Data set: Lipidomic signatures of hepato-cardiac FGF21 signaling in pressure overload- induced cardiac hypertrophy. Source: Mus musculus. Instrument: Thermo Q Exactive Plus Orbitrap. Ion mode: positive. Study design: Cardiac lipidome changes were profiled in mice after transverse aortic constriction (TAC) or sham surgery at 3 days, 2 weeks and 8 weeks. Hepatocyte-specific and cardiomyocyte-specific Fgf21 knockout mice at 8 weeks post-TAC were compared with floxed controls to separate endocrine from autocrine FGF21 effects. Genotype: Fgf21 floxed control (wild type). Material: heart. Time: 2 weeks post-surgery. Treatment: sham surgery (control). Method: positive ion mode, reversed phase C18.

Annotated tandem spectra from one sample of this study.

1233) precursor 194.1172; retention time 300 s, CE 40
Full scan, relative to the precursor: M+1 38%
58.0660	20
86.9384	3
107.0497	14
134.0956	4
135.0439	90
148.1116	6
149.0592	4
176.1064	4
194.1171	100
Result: Unassigned.

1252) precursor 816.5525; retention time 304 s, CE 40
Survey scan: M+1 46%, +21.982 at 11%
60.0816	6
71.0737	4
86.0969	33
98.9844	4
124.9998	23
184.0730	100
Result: Formula only (level 4): ion C47H79NO8P+; adduct uncertain.

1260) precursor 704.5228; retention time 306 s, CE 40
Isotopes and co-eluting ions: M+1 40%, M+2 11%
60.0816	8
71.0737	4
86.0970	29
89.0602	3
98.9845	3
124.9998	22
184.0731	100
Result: PC 30:1, C38H74NO8P, [M+H]+; phosphatidylcholine by its class-specific fragments. Only the total of carbons and double bonds is known.

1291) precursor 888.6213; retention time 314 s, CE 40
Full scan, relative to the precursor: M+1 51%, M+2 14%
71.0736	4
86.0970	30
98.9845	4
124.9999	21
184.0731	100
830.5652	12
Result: Unassigned.

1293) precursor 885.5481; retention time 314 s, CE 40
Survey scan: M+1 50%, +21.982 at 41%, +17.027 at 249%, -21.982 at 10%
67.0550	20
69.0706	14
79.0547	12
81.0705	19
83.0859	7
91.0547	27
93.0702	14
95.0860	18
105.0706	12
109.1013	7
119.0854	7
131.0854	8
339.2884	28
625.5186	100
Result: Ion C47H82O13P+, likely [M+H]+ of C47H81O13P; structure open.

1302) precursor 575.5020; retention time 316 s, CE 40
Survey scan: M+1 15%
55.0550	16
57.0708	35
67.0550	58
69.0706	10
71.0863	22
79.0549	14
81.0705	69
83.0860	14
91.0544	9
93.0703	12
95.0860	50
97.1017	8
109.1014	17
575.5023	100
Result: Composition C37H67O4+; not identified further.

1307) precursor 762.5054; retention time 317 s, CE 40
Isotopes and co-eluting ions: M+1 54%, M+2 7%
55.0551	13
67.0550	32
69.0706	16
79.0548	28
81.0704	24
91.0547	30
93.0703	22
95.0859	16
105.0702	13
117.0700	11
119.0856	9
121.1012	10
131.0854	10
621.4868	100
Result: PE 38:7, C43H72NO8P, [M+H]+; phosphatidylethanolamine by its class-specific fragments.

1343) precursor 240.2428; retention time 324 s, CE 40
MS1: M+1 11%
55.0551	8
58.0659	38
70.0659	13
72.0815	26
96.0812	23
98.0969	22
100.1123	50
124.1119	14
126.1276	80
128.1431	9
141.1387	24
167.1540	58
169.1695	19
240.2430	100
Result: Composition C14H30N3+; not identified further.

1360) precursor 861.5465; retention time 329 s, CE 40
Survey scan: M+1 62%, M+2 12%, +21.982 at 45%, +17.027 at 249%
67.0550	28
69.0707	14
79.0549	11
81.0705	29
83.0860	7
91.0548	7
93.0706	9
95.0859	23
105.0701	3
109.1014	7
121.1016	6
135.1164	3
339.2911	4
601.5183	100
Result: Ion C45H82O13P+, likely [M+H]+ of C45H81O13P; structure open.

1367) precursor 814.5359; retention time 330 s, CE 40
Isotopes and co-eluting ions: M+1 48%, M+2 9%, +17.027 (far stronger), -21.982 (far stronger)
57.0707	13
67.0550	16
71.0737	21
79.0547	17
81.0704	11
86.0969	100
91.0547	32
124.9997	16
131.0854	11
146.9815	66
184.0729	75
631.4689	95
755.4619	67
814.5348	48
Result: Composition C45H78NNaO8P+; not identified further.

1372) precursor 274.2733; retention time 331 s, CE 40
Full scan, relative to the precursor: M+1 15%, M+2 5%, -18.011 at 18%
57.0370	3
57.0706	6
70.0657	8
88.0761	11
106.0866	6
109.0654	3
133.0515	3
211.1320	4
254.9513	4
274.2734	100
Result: Composition C16H36NO2+; not identified further.
Ranked candidates: 0.30 Palmitic acid, CCCCCCCCCCCCCCCC(=O)O as [M+NH4]+; 0.30 Lauryldiethanolamine, CCCCCCCCCCCCN(CCO)CCO as [M+H]+; 0.40 other

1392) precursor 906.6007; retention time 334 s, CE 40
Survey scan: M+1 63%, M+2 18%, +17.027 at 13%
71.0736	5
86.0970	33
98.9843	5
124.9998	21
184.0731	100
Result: phosphatidylcholine; PC 46:12; C54H84NO8P; [M+H]+. Only the total of carbons and double bonds is known.

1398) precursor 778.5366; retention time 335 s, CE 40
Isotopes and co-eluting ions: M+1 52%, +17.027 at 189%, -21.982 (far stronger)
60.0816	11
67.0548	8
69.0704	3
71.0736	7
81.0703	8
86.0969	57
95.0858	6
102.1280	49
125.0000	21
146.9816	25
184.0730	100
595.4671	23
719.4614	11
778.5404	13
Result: Composition C42H78NNaO8P+; not identified further. Likely class: Glycerophospholipids.

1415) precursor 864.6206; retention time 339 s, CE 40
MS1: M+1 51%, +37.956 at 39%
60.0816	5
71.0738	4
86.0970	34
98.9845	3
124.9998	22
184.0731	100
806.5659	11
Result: Not annotated.

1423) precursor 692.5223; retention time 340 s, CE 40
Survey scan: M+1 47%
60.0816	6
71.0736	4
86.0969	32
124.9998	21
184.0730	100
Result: phosphatidylcholine; PC 29:0; C37H74NO8P; [M+H]+.

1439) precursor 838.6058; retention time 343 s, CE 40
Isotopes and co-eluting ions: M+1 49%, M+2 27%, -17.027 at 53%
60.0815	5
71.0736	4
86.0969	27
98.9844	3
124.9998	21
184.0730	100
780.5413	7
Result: No annotation.

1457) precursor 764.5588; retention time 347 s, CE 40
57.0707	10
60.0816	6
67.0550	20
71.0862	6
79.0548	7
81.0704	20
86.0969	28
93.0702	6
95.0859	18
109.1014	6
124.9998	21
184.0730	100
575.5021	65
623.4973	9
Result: Ion C44H79NO7P+, likely [M+H]+ of C44H78NO7P; structure open. Likely class: Glycerophospholipids.

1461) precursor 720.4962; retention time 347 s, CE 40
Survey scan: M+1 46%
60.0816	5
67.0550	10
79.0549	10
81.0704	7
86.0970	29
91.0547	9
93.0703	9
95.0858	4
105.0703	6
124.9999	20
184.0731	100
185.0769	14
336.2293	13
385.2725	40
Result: Best ion formula, uncertain: C41H71NO7P+. Likely class: Glycerophospholipids.

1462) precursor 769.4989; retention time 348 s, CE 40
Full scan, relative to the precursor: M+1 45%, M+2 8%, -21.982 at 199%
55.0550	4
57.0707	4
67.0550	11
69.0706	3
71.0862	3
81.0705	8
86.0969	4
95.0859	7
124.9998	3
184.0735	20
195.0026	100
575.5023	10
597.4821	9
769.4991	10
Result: Ion C40H75NaO10P+, likely [M+Na]+ of C40H75O10P; structure open. Likely class: Glycerophospholipids.

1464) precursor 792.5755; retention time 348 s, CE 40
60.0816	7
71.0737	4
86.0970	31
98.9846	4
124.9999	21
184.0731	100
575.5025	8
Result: [M+H]+ of PC 34:1;O2, C42H82NO10P.
